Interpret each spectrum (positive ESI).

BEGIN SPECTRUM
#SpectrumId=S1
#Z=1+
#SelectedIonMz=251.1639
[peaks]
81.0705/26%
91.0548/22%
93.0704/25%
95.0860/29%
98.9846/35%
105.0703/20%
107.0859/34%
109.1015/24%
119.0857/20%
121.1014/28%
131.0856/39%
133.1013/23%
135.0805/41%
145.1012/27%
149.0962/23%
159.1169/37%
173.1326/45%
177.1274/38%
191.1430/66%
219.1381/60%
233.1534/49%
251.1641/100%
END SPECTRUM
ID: Likely formula C15H22O3 ([M+H]+, ion C15H23O3+). Estimated probability 0.87. Observed at 563 s.
Annotated peaks: 251.1641 precursor; 233.1534 C15H21O2+ loss of H2O; 219.1381 C14H19O2+ loss of CH4O; 191.1430 C13H19O+ loss of C2H4O2; 177.1274 C12H17O+ loss of C3H6O2; 173.1326 C13H17+ loss of C2H6O3; 159.1169 C12H15+ loss of C3H8O3; 149.0962 C10H13O+; 135.0805 C9H11O+; 131.0856 C10H11+; 121.1014 C9H13+; 119.0857 C9H11+; 109.1015 C8H13+; 107.0859 C8H11+; 105.0703 C8H9+; 95.0860 C7H11+; 93.0704 C7H9+; 91.0548 C7H7+; 81.0705 C6H9+

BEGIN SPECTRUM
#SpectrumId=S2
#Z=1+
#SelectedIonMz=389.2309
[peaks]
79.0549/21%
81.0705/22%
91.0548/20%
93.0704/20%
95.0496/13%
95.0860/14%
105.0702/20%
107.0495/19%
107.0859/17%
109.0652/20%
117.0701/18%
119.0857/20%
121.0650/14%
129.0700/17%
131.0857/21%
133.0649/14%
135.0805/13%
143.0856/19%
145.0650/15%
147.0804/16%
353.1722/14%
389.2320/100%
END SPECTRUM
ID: Level 3: related to the [M+H]+ ion of Canrenoic acid, CC12CCC(=O)C=C1C=CC1C2CCC2(C)C1CCC2(O)CCC(=O)O, with +CH2O (+30.0106 Da). Formula C23H32O5, [M+H]+. The formula is firmer than the structure. Observed at 561 s.
Annotated peaks: 389.2320 precursor; 143.0856 C11H11+; 135.0805 C9H11O+; 133.0649 C9H9O+; 131.0857 C10H11+; 129.0700 C10H9+; 121.0650 C8H9O+; 119.0857 C9H11+; 117.0701 C9H9+; 109.0652 C7H9O+; 107.0859 C8H11+; 107.0495 C7H7O+; 105.0702 C8H9+; 95.0860 C7H11+; 95.0496 C6H7O+; 93.0704 C7H9+; 91.0548 C7H7+; 81.0705 C6H9+; 79.0549 C6H7+

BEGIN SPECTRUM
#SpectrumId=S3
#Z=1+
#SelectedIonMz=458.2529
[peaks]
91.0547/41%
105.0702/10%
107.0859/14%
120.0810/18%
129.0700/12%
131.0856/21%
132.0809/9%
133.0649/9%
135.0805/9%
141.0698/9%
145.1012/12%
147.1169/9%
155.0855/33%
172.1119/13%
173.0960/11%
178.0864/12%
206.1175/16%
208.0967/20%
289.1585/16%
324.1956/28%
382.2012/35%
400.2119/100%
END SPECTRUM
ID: Ion formula C26H36NO6+; adduct and structure open. Estimated probability 0.93. Observed at 564 s.
Annotated peaks: 400.2119 C23H30NO5+ loss of C3H6O; 382.2012 C23H28NO4+ loss of C3H8O2; 324.1956 C21H26NO2+; 208.0967 C11H14NO3+; 206.1175 C12H16NO2+; 178.0864 C10H12NO2+; 173.0960 C12H13O+; 172.1119 C12H14N+; 155.0855 C12H11+; 147.1169 C11H15+; 141.0698 C11H9+; 135.0805 C9H11O+; 133.0649 C9H9O+; 132.0809 C9H10N+; 131.0856 C10H11+; 129.0700 C10H9+; 120.0810 C8H10N+; 107.0859 C8H11+; 105.0702 C8H9+; 91.0547 C7H7+

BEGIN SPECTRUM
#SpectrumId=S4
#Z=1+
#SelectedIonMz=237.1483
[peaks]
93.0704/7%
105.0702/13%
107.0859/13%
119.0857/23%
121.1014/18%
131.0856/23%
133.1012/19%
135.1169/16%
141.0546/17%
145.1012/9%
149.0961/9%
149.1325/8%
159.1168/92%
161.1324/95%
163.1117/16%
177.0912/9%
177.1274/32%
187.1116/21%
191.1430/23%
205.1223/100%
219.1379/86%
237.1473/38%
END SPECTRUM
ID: Likely formula C14H20O3 ([M+H]+, ion C14H21O3+). Estimated probability 0.90. Observed at 562 s.
Annotated peaks: 237.1473 precursor; 219.1379 C14H19O2+ loss of H2O; 205.1223 C13H17O2+ loss of CH4O; 191.1430 C13H19O+ loss of CH2O2; 187.1116 C13H15O+ loss of CH6O2; 177.1274 C12H17O+ loss of C2H4O2; 177.0912 C11H13O2+ loss of C3H8O; 163.1117 C11H15O+ loss of C3H6O2; 161.1324 C12H17+ loss of C2H4O3; 159.1168 C12H15+ loss of C2H6O3; 149.1325 C11H17+ loss of C3H4O3; 149.0961 C10H13O+ loss of C4H8O2; 141.0546 C7H9O3+ loss of C7H12; 135.1169 C10H15+; 131.0856 C10H11+; 121.1014 C9H13+; 119.0857 C9H11+; 107.0859 C8H11+; 105.0702 C8H9+; 93.0704 C7H9+

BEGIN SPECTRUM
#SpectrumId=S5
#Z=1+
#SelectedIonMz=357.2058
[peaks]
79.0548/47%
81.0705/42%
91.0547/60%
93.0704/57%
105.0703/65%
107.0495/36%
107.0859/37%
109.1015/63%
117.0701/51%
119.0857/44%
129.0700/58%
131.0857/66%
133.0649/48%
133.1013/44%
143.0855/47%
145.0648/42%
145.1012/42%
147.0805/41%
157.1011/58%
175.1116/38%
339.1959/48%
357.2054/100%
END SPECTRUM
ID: Ion formula C22H29O4+; adduct and structure open. Estimated probability 1.00. Observed at 562 s.
Annotated peaks: 357.2054 precursor; 339.1959 C22H27O3+ loss of H2O; 175.1116 C12H15O+; 157.1011 C12H13+; 145.0648 C10H9O+; 143.0855 C11H11+; 133.0649 C9H9O+; 131.0857 C10H11+; 129.0700 C10H9+; 119.0857 C9H11+; 117.0701 C9H9+; 109.1015 C8H13+; 107.0859 C8H11+; 107.0495 C7H7O+; 105.0703 C8H9+; 93.0704 C7H9+; 91.0547 C7H7+; 81.0705 C6H9+; 79.0548 C6H7+

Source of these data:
Source given for the study: environmental samples
Mass spectrometer: Q Exactive
Preparation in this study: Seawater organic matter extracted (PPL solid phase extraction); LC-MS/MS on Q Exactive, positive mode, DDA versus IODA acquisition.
Run details: material: seawater dissolved organic matter; method: IODA acquisition, positive mode
Study: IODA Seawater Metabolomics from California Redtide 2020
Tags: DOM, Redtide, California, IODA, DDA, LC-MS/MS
